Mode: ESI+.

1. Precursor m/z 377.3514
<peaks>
69.069	38 [C5H9+]
70.063	8
72.081	100 [C4H10N+]
73.084	8
81.069	4 [C6H9+]
84.082	10 [C5H10N+]
95.087	5 [C7H11+]
107.088	4
109.100	19
119.084	6 [C9H11+]
121.102	4
133.099	11
140.142	5 [C9H18N+]
147.116	12 [C11H15+]
150.125	9
151.133	4
161.134	6 [C12H17+]
163.146	4
</peaks>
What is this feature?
Ion C24H45N2O+, likely [M+H]+ of C24H44N2O; structure open. tR 1.5 min.

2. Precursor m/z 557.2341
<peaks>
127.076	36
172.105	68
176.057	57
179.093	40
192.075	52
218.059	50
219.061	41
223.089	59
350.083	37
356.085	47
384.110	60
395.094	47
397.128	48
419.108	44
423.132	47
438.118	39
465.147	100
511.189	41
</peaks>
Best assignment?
Unknown. tR 1.5 min.

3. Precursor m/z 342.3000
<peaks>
55.054	100 [C4H7+]
56.050	88 [C3H6N+]
57.068	9 [C4H9+]
67.053	11 [C5H7+]
69.069	30 [C5H9+]
70.064	20 [C4H8N+]
74.060	85 [C3H8NO+]
75.062	6
81.070	9 [C6H9+]
82.063	7
83.084	29 [C6H11+]
84.088	8
95.085	22 [C7H11+]
97.100	17 [C7H13+]
100.077	13 [C5H10NO+]
131.091	8
296.294	65 [C19H38NO+ (loss of CH2O2)]
297.295	18
</peaks>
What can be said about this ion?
Ion C20H40NO3+, likely [M+H]+ of C20H39NO3; structure open. tR 2.0 min.

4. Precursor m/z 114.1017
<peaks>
55.029	100 [C2H3N2+ (loss of C3H9N)]
55.055	36 [C4H7+ (loss of CH5N3)]
57.045	20 [C2H5N2+ (loss of C3H7N)]
57.934	13
58.065	92 [C3H8N+ (loss of C2H4N2)]
58.953	7
69.043	9 [C3H5N2+ (loss of C2H7N)]
72.083	19
72.937	6
73.086	4
</peaks>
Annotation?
Ion C5H12N3+, likely [M+H]+ of C5H11N3; structure open. Class: Organonitrogen compounds. tR 0.3 min.
Chance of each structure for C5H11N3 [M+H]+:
0.10 N#CNCCCCN (in silico)
0.05 4-(iminomethylideneamino)butan-2-amine, CC(N)CCN=C=N
0.05 pyrrolidine-1-carboximidamide, N=C(N)N1CCCC1
0.80 something else

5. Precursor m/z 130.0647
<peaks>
51.023	31 [C4H3+ (loss of C5H5N)]
52.028	6
53.038	2
53.938	5
54.946	4
58.065	15
61.010	3
63.022	3
75.023	3
77.038	100 [C6H5+ (loss of C3H3N)]
78.041	4
89.039	3
101.041	3
102.043	2
103.054	12 [C8H7+ (loss of HCN)]
104.049	6 [C7H6N+ (loss of C2H2)]
130.065	8 [precursor]
</peaks>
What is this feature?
Ion formula C9H8N+; adduct and structure open. tR 0.7 min.

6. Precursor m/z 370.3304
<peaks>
55.054	69 [C4H7+]
56.049	62 [C3H6N+]
62.061	38 [C2H8NO+]
69.070	59 [C5H9+]
74.059	84 [C3H8NO+]
81.070	25 [C6H9+]
83.084	17 [C6H11+]
100.076	27 [C5H10NO+]
105.068	24 [C8H9+]
110.099	16
112.115	18
124.058	16
133.069	20
142.122	13 [C8H16NO+]
147.121	18
248.038	16
324.327	100 [C21H42NO+ (loss of CH2O2)]
325.328	52
</peaks>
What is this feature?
Ion C22H44NO3+, likely [M+H]+ of C22H43NO3; structure open. tR 2.3 min.
Chance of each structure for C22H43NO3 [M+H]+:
0.05 CCCCCCCCC=CCCCCCCCCC(NCCO)C(=O)O (in silico)
0.04 3-hydroxy-2-[[(Z)-octadec-9-enyl]amino]butanoic acid, CCCCCCCCC=CCCCCCCCCNC(C(=O)O)C(C)O
0.03 CCCCCCCCC=CCCCCCCCCN(CCO)CC(=O)O (in silico)
0.88 something else

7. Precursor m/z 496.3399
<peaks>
55.054	2
60.080	7 [C3H10N+]
81.069	3 [C6H9+]
86.096	25 [C5H12N+]
95.088	3
104.107	100 [C5H14NO+]
105.110	6
125.001	6
166.061	4
184.073	23 [C5H15NO4P+]
</peaks>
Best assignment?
C24H51NO7P, [M]+: LPC 16:0 or an isomer (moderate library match). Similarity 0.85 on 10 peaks. tR 2.3 min.

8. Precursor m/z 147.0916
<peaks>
51.022	15 [C4H3+ (loss of C5H8N2)]
51.043	6
52.026	6
68.983	10
70.979	6
77.038	100 [C6H5+ (loss of C3H6N2)]
78.041	8
79.054	8 [C6H7+ (loss of C3H4N2)]
89.913	6
91.054	12 [C7H7+ (loss of C2H4N2)]
102.044	5
103.056	15 [C8H7+ (loss of CH4N2)]
104.050	18 [C7H6N+ (loss of C2H5N)]
105.056	5
117.057	5
128.050	7
130.066	36 [C9H8N+ (loss of NH3)]
131.068	11
</peaks>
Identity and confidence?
Ion C9H11N2+, likely [M+H]+ of C9H10N2; structure open. tR 0.8 min.

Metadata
Source given for the study: Marine sponges, algae and tunicates
Study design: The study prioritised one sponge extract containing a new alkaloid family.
Method: UPLC-QTOF MS/MS, Agilent 6545
Extract: n-BuOH partition of EtOH extract
Material: marine sponge n-BuOH extract
Title: Marine Specimens Lab
